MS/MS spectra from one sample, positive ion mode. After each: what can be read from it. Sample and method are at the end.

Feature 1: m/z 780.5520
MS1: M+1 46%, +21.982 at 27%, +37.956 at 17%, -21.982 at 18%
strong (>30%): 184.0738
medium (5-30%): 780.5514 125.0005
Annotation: The ion is C42H80NNaO8P+. Class: Glycerophospholipids. Another ion of the same compound would help confirm this. Elutes at 15.4 min. CE 15.

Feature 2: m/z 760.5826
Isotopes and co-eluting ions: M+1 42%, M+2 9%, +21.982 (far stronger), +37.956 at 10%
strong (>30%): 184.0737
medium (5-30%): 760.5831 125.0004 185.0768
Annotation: C42H83NO8P+; most likely C42H82NO8P as [M+H]+. No structure assigned. Class: Glycerophospholipids. Elutes at 14.8 min. CE 15.
Assigned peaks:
- 760.5831 precursor
- 184.0737 C5H15NO4P+
- 125.0004 C2H6O4P+

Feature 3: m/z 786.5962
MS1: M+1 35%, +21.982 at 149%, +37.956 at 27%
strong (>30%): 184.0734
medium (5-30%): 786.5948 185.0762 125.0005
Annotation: [M+H]+ of PC 36:2, C44H84NO8P (rule-based lipid annotation). Sum composition; the individual chains are not resolved. Elutes at 15.7 min. CE 15.
Assigned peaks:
- 786.5948 precursor
- 184.0734 C5H15NO4P+
- 125.0005 C2H6O4P+

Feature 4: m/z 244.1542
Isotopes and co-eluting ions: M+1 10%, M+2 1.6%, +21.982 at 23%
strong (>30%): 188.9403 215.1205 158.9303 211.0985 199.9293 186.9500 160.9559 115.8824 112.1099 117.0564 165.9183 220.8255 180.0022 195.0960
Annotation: Not annotated. Elutes at 6.9 min. CE 15.

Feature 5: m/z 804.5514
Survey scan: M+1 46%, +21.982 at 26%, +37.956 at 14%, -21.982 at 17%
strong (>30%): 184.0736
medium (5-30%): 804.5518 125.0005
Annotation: [M+H]+ of PC 38:7, C46H78NO8P. Elutes at 14.5 min. CE 15.
Assigned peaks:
- 804.5518 precursor
- 184.0736 C5H15NO4P+
- 125.0005 C2H6O4P+

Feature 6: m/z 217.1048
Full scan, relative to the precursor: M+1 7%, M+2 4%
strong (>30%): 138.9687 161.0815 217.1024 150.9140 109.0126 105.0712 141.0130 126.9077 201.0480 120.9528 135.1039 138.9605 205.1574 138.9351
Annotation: Unassigned. Elutes at 4.2 min. CE 15.

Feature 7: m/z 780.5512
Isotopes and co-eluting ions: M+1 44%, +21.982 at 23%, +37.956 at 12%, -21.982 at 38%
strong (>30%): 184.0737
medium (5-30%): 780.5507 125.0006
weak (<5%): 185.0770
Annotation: The ion is C42H80NNaO8P+. Class: Glycerophospholipids. Another ion of the same compound would help confirm this. Elutes at 14.5 min. CE 15.

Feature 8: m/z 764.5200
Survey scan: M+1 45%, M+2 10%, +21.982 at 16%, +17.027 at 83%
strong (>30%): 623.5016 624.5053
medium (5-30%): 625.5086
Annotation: [M+H]+ of PE 38:6, C43H74NO8P (rule-based lipid annotation). Elutes at 13.0 min. CE 15.

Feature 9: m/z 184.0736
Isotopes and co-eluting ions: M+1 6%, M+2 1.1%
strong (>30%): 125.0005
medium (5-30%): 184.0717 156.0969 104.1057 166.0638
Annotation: The ion is C5H15NO4P+. May be an in-source fragment. Elutes at 13.7 min. CE 15.
Assigned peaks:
- 184.0717 precursor
- 166.0638 C5H13NO3P+ (H2O lost)
- 125.0005 C2H6O4P+ (C3H9N lost)

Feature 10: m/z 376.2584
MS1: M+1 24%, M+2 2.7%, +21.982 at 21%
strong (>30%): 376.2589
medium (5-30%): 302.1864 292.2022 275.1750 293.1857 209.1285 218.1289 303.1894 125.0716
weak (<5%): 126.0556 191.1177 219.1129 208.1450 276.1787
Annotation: The ion is C21H34N3O3+. Class: Benzene and substituted derivatives. Elutes at 11.8 min. CE 15.
Assigned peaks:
- 376.2589 precursor
- 302.1864 C17H24N3O2+ (C4H10O lost)
- 293.1857 C16H25N2O3+ (C5H9N lost)
- 292.2022 C16H26N3O2+ (C5H8O lost)
- 275.1750 C16H23N2O2+ (C5H11NO lost)
- 219.1129 C12H15N2O2+ (C9H19NO lost)
- 218.1289 C12H16N3O+ (C9H18O2 lost)
- 209.1285 C11H17N2O2+ (C10H17NO lost)
- 208.1450 C11H18N3O+ (C10H16O2 lost)
- 191.1177 C11H15N2O+ (C10H19NO2 lost)
- 126.0556 C6H8NO2+
- 125.0716 C6H9N2O+

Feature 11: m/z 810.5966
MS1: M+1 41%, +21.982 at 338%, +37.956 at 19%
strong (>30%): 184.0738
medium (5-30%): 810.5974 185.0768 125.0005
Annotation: C46H85NO8P+; most likely C46H84NO8P as [M+H]+. No structure assigned. Class: Glycerophospholipids. Elutes at 14.0 min. CE 15.
Assigned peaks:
- 810.5974 precursor
- 184.0738 C5H15NO4P+
- 125.0005 C2H6O4P+

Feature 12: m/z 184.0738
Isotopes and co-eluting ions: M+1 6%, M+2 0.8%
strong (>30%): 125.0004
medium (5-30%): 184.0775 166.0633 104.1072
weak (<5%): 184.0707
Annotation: The ion is C5H15NO4P+. May be an in-source fragment. Elutes at 14.7 min. CE 15.
Assigned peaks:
- 166.0633 C5H13NO3P+ (H2O lost)
- 125.0004 C2H6O4P+ (C3H9N lost)
- 104.1072 C5H14NO+ (HPO3 lost)

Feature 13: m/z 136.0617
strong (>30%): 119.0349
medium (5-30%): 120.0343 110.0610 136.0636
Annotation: The ion is C5H6N5+. Elutes at 0.9 min. CE 15.
Assigned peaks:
- 136.0636 precursor
- 119.0349 C5H3N4+ (NH3 lost)

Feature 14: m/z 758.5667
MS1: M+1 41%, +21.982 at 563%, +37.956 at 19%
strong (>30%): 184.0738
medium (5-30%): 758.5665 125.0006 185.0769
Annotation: [M+H]+ of PC 34:2, C42H80NO8P. Elutes at 15.4 min. CE 15.
Assigned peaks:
- 758.5665 precursor
- 184.0738 C5H15NO4P+
- 125.0006 C2H6O4P+

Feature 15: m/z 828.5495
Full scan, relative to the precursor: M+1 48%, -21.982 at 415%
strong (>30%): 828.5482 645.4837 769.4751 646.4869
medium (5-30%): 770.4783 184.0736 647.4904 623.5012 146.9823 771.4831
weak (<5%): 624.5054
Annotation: The ion is C46H80NNaO8P+. Elutes at 13.8 min. CE 15.
Assigned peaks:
- 828.5482 precursor
- 770.4783 C42H70NNaO8P+ (C4H10 lost)
- 769.4751 C43H71NaO8P+ (C3H9N lost)
- 146.9823 C2H5NaO4P+

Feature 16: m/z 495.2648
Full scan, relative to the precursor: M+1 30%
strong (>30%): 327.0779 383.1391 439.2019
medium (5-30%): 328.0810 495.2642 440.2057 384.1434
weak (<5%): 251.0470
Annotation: The ion is C30H40O4P+. Class: Organic phosphoric acids and derivatives. Elutes at 15.1 min. CE 15.
Assigned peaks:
- 495.2642 precursor
- 439.2019 C26H32O4P+ (C4H8 lost)
- 383.1391 C22H24O4P+ (C8H16 lost)
- 327.0779 C18H16O4P+ (C12H24 lost)
- 251.0470 C12H12O4P+

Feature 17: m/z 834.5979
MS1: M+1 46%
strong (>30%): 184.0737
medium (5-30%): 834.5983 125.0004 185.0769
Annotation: [M+H]+ of PC 40:6, C48H84NO8P. Elutes at 14.9 min. CE 15.
Assigned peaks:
- 834.5983 precursor
- 184.0737 C5H15NO4P+
- 125.0004 C2H6O4P+

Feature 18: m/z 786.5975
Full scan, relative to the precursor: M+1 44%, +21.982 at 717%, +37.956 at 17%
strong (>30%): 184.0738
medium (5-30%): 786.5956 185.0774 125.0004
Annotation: Lipid: PC 36:2 (C44H84NO8P, [M+H]+). Elutes at 15.3 min. CE 15.
Assigned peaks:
- 786.5956 precursor
- 184.0738 C5H15NO4P+
- 125.0004 C2H6O4P+

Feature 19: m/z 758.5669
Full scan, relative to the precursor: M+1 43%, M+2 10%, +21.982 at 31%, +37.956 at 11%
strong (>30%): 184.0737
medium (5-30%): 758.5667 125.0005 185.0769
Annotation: [M+H]+ of PC 34:2, C42H80NO8P. Elutes at 13.3 min. CE 15.
Assigned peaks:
- 758.5667 precursor
- 184.0737 C5H15NO4P+
- 125.0005 C2H6O4P+

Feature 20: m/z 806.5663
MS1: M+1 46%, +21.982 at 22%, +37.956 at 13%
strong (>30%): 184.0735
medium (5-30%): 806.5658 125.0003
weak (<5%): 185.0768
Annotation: C46H81NO8P+; most likely C46H80NO8P as [M+H]+. No structure assigned. Class: Glycerophospholipids. Elutes at 15.2 min. CE 15.
Assigned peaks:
- 806.5658 precursor
- 184.0735 C5H15NO4P+
- 125.0003 C2H6O4P+

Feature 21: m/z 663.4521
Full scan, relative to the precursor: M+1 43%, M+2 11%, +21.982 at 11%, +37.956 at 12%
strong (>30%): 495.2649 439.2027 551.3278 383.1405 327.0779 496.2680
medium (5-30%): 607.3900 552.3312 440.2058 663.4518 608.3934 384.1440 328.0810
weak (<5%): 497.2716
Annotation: Putatively Tris(2,4-di-tert-butylphenyl)phosphate (C42H63O4P, [M+H]+): CC(C)(C)c1ccc(OP(=O)(Oc2ccc(C(C)(C)C)cc2C(C)(C)C)Oc2ccc(C(C)(C)C)cc2C(C)(C)C)c(C(C)(C)C)c1. Belongs to Organic phosphoric acids and derivatives. Elutes at 15.0 min. CE 15.
Assigned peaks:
- 663.4518 precursor
- 607.3900 C38H56O4P+ (C4H8 lost)
- 551.3278 C34H48O4P+ (C8H16 lost)
- 495.2649 C30H40O4P+ (C12H24 lost)
- 439.2027 C26H32O4P+
- 383.1405 C22H24O4P+
- 327.0779 C18H16O4P+

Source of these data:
MS platform: Waters SYNAPT G2-S
